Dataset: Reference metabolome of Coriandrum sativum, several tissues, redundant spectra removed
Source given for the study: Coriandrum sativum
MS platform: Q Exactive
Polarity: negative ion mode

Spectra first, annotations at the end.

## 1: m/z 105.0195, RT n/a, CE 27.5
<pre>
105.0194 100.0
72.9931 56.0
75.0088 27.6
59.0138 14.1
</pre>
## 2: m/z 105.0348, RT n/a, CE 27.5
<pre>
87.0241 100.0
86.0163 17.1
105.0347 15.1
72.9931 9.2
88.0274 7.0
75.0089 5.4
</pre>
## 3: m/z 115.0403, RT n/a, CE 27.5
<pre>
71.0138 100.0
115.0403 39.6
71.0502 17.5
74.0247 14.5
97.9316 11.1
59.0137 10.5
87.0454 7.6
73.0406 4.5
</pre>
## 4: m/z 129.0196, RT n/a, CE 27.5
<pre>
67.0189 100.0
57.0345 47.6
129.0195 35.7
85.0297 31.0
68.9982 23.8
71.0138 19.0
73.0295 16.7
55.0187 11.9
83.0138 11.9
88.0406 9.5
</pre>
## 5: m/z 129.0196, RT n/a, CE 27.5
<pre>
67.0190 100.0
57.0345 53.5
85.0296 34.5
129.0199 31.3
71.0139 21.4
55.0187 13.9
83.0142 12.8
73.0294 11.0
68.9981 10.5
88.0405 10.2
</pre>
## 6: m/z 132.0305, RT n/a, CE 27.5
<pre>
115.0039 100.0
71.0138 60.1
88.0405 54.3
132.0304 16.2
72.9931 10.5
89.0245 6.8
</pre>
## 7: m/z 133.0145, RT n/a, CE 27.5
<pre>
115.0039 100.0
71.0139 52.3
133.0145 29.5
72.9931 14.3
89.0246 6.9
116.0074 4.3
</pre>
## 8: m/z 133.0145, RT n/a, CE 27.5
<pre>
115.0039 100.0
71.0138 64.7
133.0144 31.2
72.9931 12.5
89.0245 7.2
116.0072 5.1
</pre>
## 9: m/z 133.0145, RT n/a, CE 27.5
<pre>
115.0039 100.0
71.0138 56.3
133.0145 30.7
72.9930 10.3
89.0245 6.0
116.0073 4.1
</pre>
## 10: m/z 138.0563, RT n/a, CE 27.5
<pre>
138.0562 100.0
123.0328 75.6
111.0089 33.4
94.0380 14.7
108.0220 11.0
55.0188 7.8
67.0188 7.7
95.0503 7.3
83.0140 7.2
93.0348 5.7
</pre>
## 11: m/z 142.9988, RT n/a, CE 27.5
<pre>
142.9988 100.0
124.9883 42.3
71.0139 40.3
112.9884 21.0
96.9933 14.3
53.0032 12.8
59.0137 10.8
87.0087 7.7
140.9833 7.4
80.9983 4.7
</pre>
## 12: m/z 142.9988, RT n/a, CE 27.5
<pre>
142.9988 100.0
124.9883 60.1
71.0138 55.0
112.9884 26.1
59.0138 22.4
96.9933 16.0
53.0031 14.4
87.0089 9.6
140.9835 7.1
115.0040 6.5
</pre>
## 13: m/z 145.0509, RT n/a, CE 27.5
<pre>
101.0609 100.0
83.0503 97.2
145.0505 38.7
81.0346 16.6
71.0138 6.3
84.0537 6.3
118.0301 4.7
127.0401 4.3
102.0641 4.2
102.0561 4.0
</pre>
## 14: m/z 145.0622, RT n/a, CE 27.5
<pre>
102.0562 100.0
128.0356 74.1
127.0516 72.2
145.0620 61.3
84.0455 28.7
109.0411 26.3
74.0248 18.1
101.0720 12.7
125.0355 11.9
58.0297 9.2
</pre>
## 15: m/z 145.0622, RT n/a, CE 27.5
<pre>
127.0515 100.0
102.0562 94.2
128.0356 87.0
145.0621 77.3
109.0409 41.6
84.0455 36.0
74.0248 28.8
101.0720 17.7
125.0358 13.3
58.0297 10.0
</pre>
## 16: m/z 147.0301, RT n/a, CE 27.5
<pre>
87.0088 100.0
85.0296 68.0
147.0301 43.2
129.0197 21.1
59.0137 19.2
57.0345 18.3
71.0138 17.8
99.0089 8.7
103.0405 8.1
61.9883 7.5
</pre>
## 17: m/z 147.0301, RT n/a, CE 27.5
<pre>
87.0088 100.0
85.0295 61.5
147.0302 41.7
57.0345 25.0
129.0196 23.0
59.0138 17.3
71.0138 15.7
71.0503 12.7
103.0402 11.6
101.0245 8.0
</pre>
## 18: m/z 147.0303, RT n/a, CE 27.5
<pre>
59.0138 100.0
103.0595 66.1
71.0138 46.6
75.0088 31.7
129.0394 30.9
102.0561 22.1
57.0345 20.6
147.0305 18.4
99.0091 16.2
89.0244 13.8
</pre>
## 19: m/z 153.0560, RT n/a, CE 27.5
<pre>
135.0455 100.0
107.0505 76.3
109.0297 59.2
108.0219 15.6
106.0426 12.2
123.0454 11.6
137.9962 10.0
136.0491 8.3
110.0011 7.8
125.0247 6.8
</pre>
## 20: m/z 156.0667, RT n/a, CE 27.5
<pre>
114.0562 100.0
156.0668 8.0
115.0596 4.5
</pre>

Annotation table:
1 (105.0195): Ion formula C3H5O4-; adduct and structure open. (p = 1.00).
Assigned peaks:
- 59.0138 = C2H3O2-
- 72.9931 = C2HO3-
- 75.0088 = C2H3O3-
- 105.0194 = C3H5O4- precursor
2 (105.0348): Likely formula C7H6O ([M-H]-, ion C7H5O-).
Possible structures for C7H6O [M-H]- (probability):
- Benzaldehyde, O=Cc1ccccc1 35%
- other 65%
3 (115.0403): Likely formula C5H8O3 ([M-H]-, ion C5H7O3-).
Assigned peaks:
- 59.0137 = C2H3O2-
- 71.0138 = C3H3O2-
- 71.0502 = C4H7O-
- 87.0454 = C4H7O2-
- 115.0403 = C5H7O3- precursor
4 (129.0196): Ion formula C5H5O4-; adduct and structure open. (p = 1.00).
Assigned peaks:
- 55.0187 = C3H3O-
- 57.0345 = C3H5O-
- 67.0189 = C4H3O-
- 68.9982 = C3HO2-
- 71.0138 = C3H3O2-
- 73.0295 = C3H5O2-
- 83.0138 = C4H3O2-
- 85.0297 = C4H5O2-
- 129.0195 = C5H5O4- precursor
5 (129.0196): Ion formula C5H5O4-; adduct and structure open.
Assigned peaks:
- 55.0187 = C3H3O-
- 57.0345 = C3H5O-
- 67.0190 = C4H3O-
- 68.9981 = C3HO2-
- 71.0139 = C3H3O2-
- 73.0294 = C3H5O2-
- 83.0142 = C4H3O2-
- 85.0296 = C4H5O2-
- 129.0199 = C5H5O4- precursor
6 (132.0305): Aspartic acid, NC(CC(=O)O)C(=O)O; C4H7NO4, [M-H]-. No standard was run. (p = 0.95).
Possible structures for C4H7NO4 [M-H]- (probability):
- Aspartic acid, NC(CC(=O)O)C(=O)O 95%
- other 5%
Assigned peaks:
- 71.0138 = C3H3O2-
- 72.9931 = C2HO3-
- 88.0405 = C3H6NO2-
- 89.0245 = C3H5O3-
- 115.0039 = C4H3O4-
- 132.0304 = C4H6NO4- precursor
7 (133.0145): [M-H]-, C4H6O5, O=C(O)CC(O)C(=O)O, Malic acid [level 2].
Assigned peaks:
- 71.0139 = C3H3O2-
- 72.9931 = C2HO3-
- 89.0246 = C3H5O3-
- 115.0039 = C4H3O4-
- 133.0145 = C4H5O5- precursor
8 (133.0145): [M-H]-, C4H6O5, O=C(O)CC(O)C(=O)O, Malic acid [level 2].
Assigned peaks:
- 71.0138 = C3H3O2-
- 72.9931 = C2HO3-
- 89.0245 = C3H5O3-
- 115.0039 = C4H3O4-
- 133.0144 = C4H5O5- precursor
9 (133.0145): Ion formula C4H5O5-; adduct and structure open.
Assigned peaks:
- 71.0138 = C3H3O2-
- 72.9930 = C2HO3-
- 89.0245 = C3H5O3-
- 115.0039 = C4H3O4-
- 133.0145 = C4H5O5- precursor
10 (138.0563): Likely formula C7H9NO2 ([M-H]-, ion C7H8NO2-).
Assigned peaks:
- 55.0188 = C3H3O-
- 67.0188 = C4H3O-
- 83.0140 = C4H3O2-
- 93.0348 = C6H5O-
- 95.0503 = C6H7O-
- 108.0220 = C6H4O2-•
- 123.0328 = C6H5NO2-•
- 138.0562 = C7H8NO2- precursor
11 (142.9988): Level 4: C5H3O5-.
Assigned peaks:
- 53.0032 = C3HO-
- 59.0137 = C2H3O2-
- 71.0139 = C3H3O2-
- 80.9983 = C4HO2-
- 87.0087 = C3H3O3-
- 96.9933 = C4HO3-
- 112.9884 = C4HO4-
- 142.9988 = C5H3O5- precursor
12 (142.9988): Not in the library, but it fragments like Dehydroascorbic acid (O=C1OC(C(O)CO)C(=O)C1=O) offset by -30.0106 = -CH2O. 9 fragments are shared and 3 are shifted. Formula C5H4O5, [M-H]-. The formula is firmer than the structure.
Assigned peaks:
- 53.0031 = C3HO-
- 59.0138 = C2H3O2-
- 71.0138 = C3H3O2-
- 87.0089 = C3H3O3-
- 96.9933 = C4HO3-
- 112.9884 = C4HO4-
- 115.0040 = C4H3O4-
- 142.9988 = C5H3O5- precursor
13 (145.0509): Ion formula C6H9O4-; adduct and structure open. Likely class: Fatty Acyls.
Assigned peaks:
- 71.0138 = C3H3O2-
- 81.0346 = C5H5O-
- 83.0503 = C5H7O-
- 101.0609 = C5H9O2-
- 127.0401 = C6H7O3-
- 145.0505 = C6H9O4- precursor
14 (145.0622): [M-H]-, C5H10N2O3, N=C(O)CCC(N)C(=O)O, Glutamine [level 2].
Assigned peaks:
- 58.0297 = C2H4NO-
- 74.0248 = C2H4NO2- glycinate
- 84.0455 = C4H6NO-
- 101.0720 = C4H9N2O-
- 102.0562 = C4H8NO2-
- 109.0411 = C5H5N2O-
- 127.0516 = C5H7N2O2-
- 128.0356 = C5H6NO3-
- 145.0620 = C5H9N2O3- precursor
15 (145.0622): [M-H]- of Glutamine (C5H10N2O3); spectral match. N=C(O)CCC(N)C(=O)O.
Assigned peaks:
- 58.0297 = C2H4NO-
- 74.0248 = C2H4NO2- glycinate
- 84.0455 = C4H6NO-
- 101.0720 = C4H9N2O-
- 102.0562 = C4H8NO2-
- 109.0409 = C5H5N2O-
- 127.0515 = C5H7N2O2-
- 128.0356 = C5H6NO3-
- 145.0621 = C5H9N2O3- precursor
16 (147.0301): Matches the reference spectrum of Citramalic acid. Formula C5H8O5, ion [M-H]-, structure C(C(=O)O)C(C)(O)C(=O)O.
Assigned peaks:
- 57.0345 = C3H5O-
- 59.0137 = C2H3O2- acetate or sugar cross-ring ion
- 85.0296 = C4H5O2-
- 87.0088 = C3H3O3-
- 103.0405 = C4H7O3-
- 129.0197 = C5H5O4-
- 147.0301 = C5H7O5- precursor
17 (147.0301): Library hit: Citramalic acid; C5H8O5; [M-H]-; CC(O)(CC(=O)O)C(=O)O.
Assigned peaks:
- 57.0345 = C3H5O-
- 59.0138 = C2H3O2- acetate or sugar cross-ring ion
- 85.0295 = C4H5O2-
- 87.0088 = C3H3O3-
- 101.0245 = C4H5O3-
- 103.0402 = C4H7O3-
- 129.0196 = C5H5O4-
- 147.0302 = C5H7O5- precursor
18 (147.0303): Ion formula C5H7O5-; adduct and structure open.
Assigned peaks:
- 57.0345 = C3H5O-
- 59.0138 = C2H3O2-
- 71.0138 = C3H3O2-
- 75.0088 = C2H3O3-
- 89.0244 = C3H5O3-
- 99.0091 = C4H3O3-
- 147.0305 = C5H7O5- precursor
19 (153.0560): Ion formula C8H9O3-; adduct and structure open. (p = 0.99).
Assigned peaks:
- 106.0426 = C7H6O-•
- 107.0505 = C7H7O-
- 108.0219 = C6H4O2-•
- 109.0297 = C6H5O2-
- 123.0454 = C7H7O2-
- 125.0247 = C6H5O3-
- 135.0455 = C8H7O2-
20 (156.0667): Likely formula C7H11NO3 ([M-H]-, ion C7H10NO3-).
Possible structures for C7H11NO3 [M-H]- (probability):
- N-acetylproline, CC(=O)N1CCCC1C(=O)O 30%
- other 70%
Assigned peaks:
- 114.0562 = C5H8NO2-
- 156.0668 = C7H10NO3- precursor
